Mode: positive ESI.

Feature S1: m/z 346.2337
{84.0813:41 "C5H10N+"|86.0969:1000 "C5H12N+"|116.0708:75 "C5H10NO2+"|120.0658:27|120.0807:20|129.1023:34|155.1178:38|199.1803:442 "C11H23N2O+"|203.1210:44|215.1388:88 "C10H19N2O3+"|227.1752:152 "C12H23N2O2+"|233.1493:53 "C10H21N2O4+"|247.1108:51|328.2229:38}
ID: Ion C16H32N3O5+, likely [M+H]+ of C16H31N3O5; structure open. Estimated probability 0.99. Retention 165 s.

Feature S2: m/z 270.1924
{86.0969:178 "C5H12N+"|98.0604:84 "C5H8NO+"|110.0716:108 "C5H8N3+"|112.0872:274 "C5H10N3+"|113.0712:56 "C5H9N2O+"|115.0869:73 "C5H11N2O+"|138.1277:79 "C9H16N+"|140.0818:88 "C6H10N3O+"|157.1084:728 "C6H13N4O+"|183.1491:292 "C10H19N2O+ loss of C2H5N3O"|211.1441:64 "C11H19N2O2+ loss of CH5N3"|225.1709:265 "C11H21N4O+ loss of CH3NO"|242.1973:1000 "C11H24N5O+ loss of CO"|270.1928:302 "C12H24N5O2+ (precursor)"}
ID: Ion formula C12H24N5O2+; adduct and structure open. Class: Carboxylic acids and derivatives. Estimated probability 0.93. Retention 166 s.

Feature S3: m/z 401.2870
{84.0813:69 "C5H10N+"|86.0969:278 "C5H12N+"|112.0872:123 "C5H10N3+"|129.1023:62 "C6H13N2O+"|140.0818:68 "C6H10N3O+"|157.1084:131 "C6H13N4O+"|183.1491:145 "C10H19N2O+"|225.1708:319 "C11H21N4O+"|242.1973:71 "C11H24N5O+"|270.1922:66 "C12H24N5O2+"|271.1762:110 "C12H23N4O3+"|288.2027:206 "C12H26N5O3+"|384.2603:102 "C18H34N5O4+ loss of NH3"|401.2868:1000 "C18H37N6O4+ (precursor)"}
ID: Ion formula C18H37N6O4+; adduct and structure open. Estimated probability 1.00. Retention 167 s.

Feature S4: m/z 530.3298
{84.0814:112 "C5H10N+"|86.0970:351 "C5H12N+"|112.0872:136 "C5H10N3+"|129.1024:128 "C6H13N2O+"|140.0818:54 "C6H10N3O+"|157.1085:75 "C6H13N4O+"|183.1492:97 "C10H19N2O+"|211.1439:48 "C11H19N2O2+"|225.1710:366 "C11H21N4O+"|253.1658:126|355.2814:47 "C17H35N6O2+"|401.2870:68 "C18H37N6O4+"|513.3040:74 "C23H41N6O7+ loss of NH3"|530.3304:1000 "C23H44N7O7+ (precursor)"}
ID: Level 4: C23H43N7O7 | [M+H]+. Retention 170 s.

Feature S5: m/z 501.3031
{84.0449:207 "C4H6NO+"|84.0814:423 "C5H10N+"|86.0970:1000 "C5H12N+"|129.0660:159 "C5H9N2O2+"|129.1024:484 "C6H13N2O+"|130.0500:257 "C5H8NO3+"|147.0764:566 "C5H11N2O3+"|185.1648:158 "C10H21N2O+"|196.1444:300 "C10H18N3O+"|197.1285:198 "C10H17N2O2+"|214.1548:323 "C10H20N3O2+"|224.1393:170 "C11H18N3O2+"|242.1498:249 "C11H20N3O3+"|260.1604:308 "C11H22N3O4+"}
ID: Ion C22H41N6O7+, likely [M+H]+ of C22H40N6O7; structure open. Estimated probability 0.96. Retention 172 s.

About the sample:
Source given for the study: Lingulodinium
Acquired on: Q Exactive
Study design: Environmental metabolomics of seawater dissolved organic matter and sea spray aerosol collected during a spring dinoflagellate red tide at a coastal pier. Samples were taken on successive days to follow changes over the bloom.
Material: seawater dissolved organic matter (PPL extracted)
Setting: coastal pier, red tide bloom
Method: positive mode
Title: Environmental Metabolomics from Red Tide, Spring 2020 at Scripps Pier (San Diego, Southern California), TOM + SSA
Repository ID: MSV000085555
